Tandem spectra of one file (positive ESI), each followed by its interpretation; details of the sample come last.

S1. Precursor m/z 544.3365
86.0963 25 C5H12N+
104.1070 100 C5H14NO+
146.9820 8 C2H5NaO4P+
152.8719 3
180.2145 4
185.9104 3
429.0283 4
485.2663 28 C23H43NaO7P+ loss of C3H9N
Call: C26H52NNaO7P+; most likely C26H52NO7P as [M+Na]+. No structure assigned. Class: Glycerophospholipids. Confidence 0.98. RT = 6.4 min

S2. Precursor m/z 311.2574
55.0548 12 C4H7+
67.0545 43 C5H7+
69.0702 30 C5H9+
71.0495 40 C4H7O+
79.0545 10 C6H7+
81.0701 100 C6H9+
83.0857 25 C6H11+
85.0650 10 C5H9O+
93.0693 19 C7H9+
95.0855 99 C7H11+
97.1014 13 C7H13+
107.0858 23 C8H11+
109.1012 55 C8H13+
121.1011 31 C9H13+
123.1169 34 C9H15+
125.0958 11 C8H13O+
135.1168 33 C10H15+
137.1323 8 C10H17+
243.2107 10 C18H27+ loss of CH8O3
261.2219 22 C18H29O+ loss of CH6O2
279.2317 61 C18H31O2+ loss of CH4O
311.2581 67 C19H35O3+ precursor
Call: Composition C19H35O3+; not identified further. Confidence 1.00. RT = 6.2 min

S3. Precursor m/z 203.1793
81.0701 13 C6H9+
95.0857 28 C7H11+
105.0700 12 C8H9+ loss of C7H14
107.0854 11 C8H11+ loss of C7H12
109.1013 13 C8H13+ loss of C7H10
111.9683 12
119.0854 8 C9H11+ loss of C6H12
133.1015 13 C10H13+ loss of C5H10
147.1167 32 C11H15+ loss of C4H8
159.1178 9 C12H15+ loss of C3H8
161.1325 14 C12H17+ loss of C3H6
175.1483 11 C13H19+ loss of C2H4
203.1792 100 C15H23+ precursor
Call: Composition C15H23+; not identified further. Confidence 1.00. RT = 6.3 min

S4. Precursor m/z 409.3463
81.0701 35 C6H9+
93.0698 12 C7H9+
95.0854 45 C7H11+
107.0857 14 C8H11+
109.1011 32 C8H13+
119.0853 13 C9H11+
121.1012 28 C9H13+
133.1013 24 C10H13+
135.1165 14 C10H15+
145.1010 10 C11H13+
147.1169 35 C11H15+
149.1328 32 C11H17+
161.1323 15 C12H17+
173.1328 11 C13H17+
175.1482 25 C13H19+
177.1639 12 C13H21+
189.1640 9 C14H21+
201.1632 15 C15H21+
215.1789 28 C16H23+
341.2063 14
391.3406 13
409.3465 100 C29H45O+ precursor
Call: Composition C29H45O+; not identified further. Confidence 1.00. RT = 6.4 min

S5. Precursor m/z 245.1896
95.0855 6 C7H11+
119.0856 9 C9H11+
131.0860 9 C10H11+
133.1009 6 C10H13+
147.1171 7 C11H15+ loss of C6H10O
159.1163 5 C12H15+ loss of C5H10O
161.1324 30 C12H17+ loss of C5H8O
173.1324 53 C13H17+ loss of C4H8O
175.1490 7 C13H19+ loss of C4H6O
227.1801 35 C17H23+ loss of H2O
245.1902 100 C17H25O+ precursor
Call: Composition C17H25O+; not identified further. Confidence 0.99. RT = 6.2 min

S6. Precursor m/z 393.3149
81.0699 13 C6H9+
93.0699 11 C7H9+
95.0854 18 C7H11+
107.0855 25 C8H11+
109.1012 24 C8H13+
119.0855 19 C9H11+
121.1011 18 C9H13+
135.1166 11 C10H15+
145.1016 15 C11H13+
147.1167 21 C11H15+
149.1324 14 C11H17+
159.1170 13 C12H15+
161.1328 17 C12H17+
163.1477 24 C12H19+
173.1326 11 C13H17+
175.1486 12 C13H19+
185.1322 21 C14H17+
253.1947 17 C19H25+
267.2118 16 C20H27+
293.2265 20 C22H29+
375.3042 29 C28H39+ loss of H2O
393.3154 100 C28H41O+ precursor
Call: Composition C28H41O+; not identified further. Confidence 0.90. RT = 6.1 min

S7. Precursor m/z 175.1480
55.0548 1
57.9459 1
61.9758 1
69.0701 3 C5H9+
81.0700 7 C6H9+ loss of C7H10
91.0542 3 C7H7+ loss of C6H12
91.9113 2
92.9004 2
93.0696 2 C7H9+ loss of C6H10
95.0855 8 C7H11+ loss of C6H8
105.0700 14 C8H9+ loss of C5H10
107.0856 2 C8H11+ loss of C5H8
119.0856 42 C9H11+ loss of C4H8
129.0240 2
131.0856 2 C10H11+ loss of C3H8
133.0636 1
133.1012 32 C10H13+ loss of C3H6
133.9274 4
147.1168 18 C11H15+ loss of C2H4
151.9380 8
175.1483 100 C13H19+ precursor
Call: Composition C13H19+; not identified further. Confidence 1.00. RT = 6.1 min.
Chance of each structure for C13H20O [M+H-H2O]+: 2,5,5-trimethyl-1,3,6,7-tetrahydronaphthalen-2-ol, CC1(O)CC=C2C(=CCCC2(C)C)C1, p=0.12 | CC1=CC2=CC(O)CC(C)(C)C2CC1 (in silico), p=0.03 | not listed, p=0.85

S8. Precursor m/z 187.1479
53.9718 2
57.0705 2
83.0854 2
88.0216 12
117.0698 5 C9H9+ loss of C5H10
120.9826 2
131.0854 9 C10H11+ loss of C4H8
145.1013 70 C11H13+ loss of C3H6
158.1086 4
159.1167 20 C12H15+ loss of C2H4
169.1813 2
172.1241 8 C13H16+•
187.1481 100 C14H19+ precursor
Call: Composition C14H19+; not identified further. Confidence 1.00. RT = 6.1 min

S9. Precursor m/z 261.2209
67.0545 10 C5H7+
79.0544 13 C6H7+
81.0701 19 C6H9+
91.0542 10 C7H7+
93.0700 23 C7H9+
95.0856 22 C7H11+
105.0701 8 C8H9+
107.0857 15 C8H11+
109.1011 8 C8H13+
119.0856 10 C9H11+
121.1013 38 C9H13+
131.0854 9 C10H11+
133.1013 10 C10H13+
135.1166 25 C10H15+
145.1017 5 C11H13+
147.1173 16 C11H15+
149.1325 10 C11H17+
159.1163 4 C12H15+
161.1325 15 C12H17+
173.1328 9 C13H17+ loss of C5H12O
243.2106 26 C18H27+ loss of H2O
261.2212 100 C18H29O+ precursor
Call: Composition C18H29O+; not identified further. Confidence 1.00. RT = 6.2 min

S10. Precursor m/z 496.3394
60.0813 7 C3H10N+
86.0965 21 C5H12N+
104.1070 91 C5H14NO+
124.9999 8 C2H6O4P+
184.0734 100 C5H15NO4P+
313.2737 3
478.3279 4 C24H49NO6P+ loss of H2O
496.3396 8 C24H51NO7P+ precursor
Call: lysophosphatidylcholine; LPC 16:0; C24H50NO7P; [M+H]+. Branching and the place of the chain on the backbone are not determined. RT = 6.2 min

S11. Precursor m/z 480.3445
53.9365 2
60.0812 5 C3H10N+
86.0965 50 C5H12N+
104.1070 100 C5H14NO+
124.9998 36 C2H6O4P+
126.0223 4
137.0596 3
181.0265 24 C5H10O5P+
184.0734 37 C5H15NO4P+
240.0995 16 C8H19NO5P+
267.2911 3
337.2505 3
339.2871 4
462.2759 3
474.9664 3
480.3458 71 C24H51NO6P+ precursor
Call: Composition C24H51NO6P+; not identified further. Confidence 1.00. RT = 6.4 min

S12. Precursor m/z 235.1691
57.0703 17 C4H9+
58.9018 1
132.1554 2
161.1334 3 C12H17+ loss of C3H6O2
167.8535 2
179.1069 22 C11H15O2+ loss of C4H8
217.1584 2 C15H21O+ loss of H2O
235.1693 100 C15H23O2+ precursor
Call: Composition C15H23O2+; not identified further. Confidence 1.00. RT = 6.3 min

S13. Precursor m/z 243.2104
79.0543 3 C6H7+
81.0701 8 C6H9+
91.0540 5 C7H7+
93.0701 3 C7H9+
95.0856 9 C7H11+
107.0854 5 C8H11+
109.1011 4 C8H13+
119.0850 8 C9H11+
121.1013 16 C9H13+
131.0855 10 C10H11+
133.1011 12 C10H13+
135.1169 8 C10H15+
145.1012 13 C11H13+ loss of C7H14
147.1165 21 C11H15+ loss of C7H12
149.1318 4 C11H17+ loss of C7H10
159.1167 9 C12H15+ loss of C6H12
161.1324 24 C12H17+ loss of C6H10
173.1329 12 C13H17+ loss of C5H10
175.1490 4 C13H19+ loss of C5H8
187.1480 11 C14H19+ loss of C4H8
201.1643 5 C15H21+ loss of C3H6
243.2106 100 C18H27+ precursor
Call: Composition C18H27+; not identified further. Confidence 1.00. RT = 6.2 min

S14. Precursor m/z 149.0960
55.0183 5 C3H3O+ loss of C7H10
69.0338 17 C4H5O+ loss of C6H8
79.0544 12 C6H7+ loss of C4H6O
81.0701 5 C6H9+ loss of C4H4O
91.0543 29 C7H7+ loss of C3H6O
93.0699 64 C7H9+ loss of C3H4O
105.0335 6 C7H5O+ loss of C3H8
105.0700 16 C8H9+ loss of C2H4O
107.0489 2
107.0855 68 C8H11+ loss of C2H2O
116.0620 5
119.0855 3
121.0285 3
121.0650 5 C8H9O+ loss of C2H4
121.1012 54 C9H13+ loss of CO
129.0699 5
131.0856 100 C10H11+ loss of H2O
132.0885 6
149.0962 89 C10H13O+ precursor
Call: Composition C10H13O+; not identified further. Confidence 1.00. RT = 6.1 min

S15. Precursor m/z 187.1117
88.0217 10
117.0698 34 C9H9+ loss of C4H6O
119.8422 2
145.0647 14 C10H9O+ loss of C3H6
145.1012 16 C11H13+ loss of C2H2O
152.9329 2
159.1167 14 C12H15+ loss of CO
162.0620 4
172.0883 4 C12H12O+•
187.1119 100 C13H15O+ precursor
Call: Composition C13H15O+; not identified further. Confidence 1.00. RT = 6.1 min

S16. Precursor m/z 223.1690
67.0546 29 C5H7+
79.0546 5 C6H7+
81.0700 92 C6H9+
86.0101 5
93.0700 6 C7H9+
95.0856 100 C7H11+
107.0854 11 C8H11+
109.1011 34 C8H13+
121.1012 11 C9H13+
145.1011 6 C11H13+ loss of C3H10O2
149.0960 9 C10H13O+ loss of C4H10O
150.8680 6
163.1496 8
187.1473 6 C14H19+ loss of 2 H2O
205.1591 5 C14H21O+ loss of H2O
211.8248 5
223.1693 27 C14H23O2+ precursor
Call: Composition C14H23O2+; not identified further. Confidence 1.00. RT = 6.4 min

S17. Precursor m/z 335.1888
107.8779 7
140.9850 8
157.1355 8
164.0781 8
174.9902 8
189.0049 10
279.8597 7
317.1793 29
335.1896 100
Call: No annotation. RT = 6.4 min

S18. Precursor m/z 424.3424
55.0546 3
60.0812 14 C3H10N+
69.0702 9 C5H9+
81.0700 4
83.0856 5 C6H11+
85.0285 100 C4H5O2+
95.0856 4 C7H11+
97.1013 4
109.1015 3
121.1011 2
144.1022 3
424.3419 36 C25H46NO4+ precursor
Call: Composition C25H46NO4+; not identified further. Class: Fatty Acyls. Confidence 1.00. RT = 6.5 min

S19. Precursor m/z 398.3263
60.0813 12 C3H10N+
85.0285 100 C4H5O2+
144.1021 6 C7H14NO2+
237.2221 3
398.3258 39 C23H44NO4+ precursor
Call: Composition C23H44NO4+; not identified further. Class: Fatty Acyls. Confidence 1.00. RT = 6.2 min

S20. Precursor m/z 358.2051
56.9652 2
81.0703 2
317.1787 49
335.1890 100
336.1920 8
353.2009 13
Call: No confident match or formula. RT = 6.4 min

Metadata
Organism: Mus musculus
Instrument: Q Exactive
Material: feces
Latitude and longitude as deposited: 40.10 N, 107.25 W
Treatment: vehicle (borate-buffered saline)
Method: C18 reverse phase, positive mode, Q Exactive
Strain: C57BL/6N
Social defeat: SD
Time: day -1
Setting: normal light:dark cycle
Dataset: ONR Primary - Stool
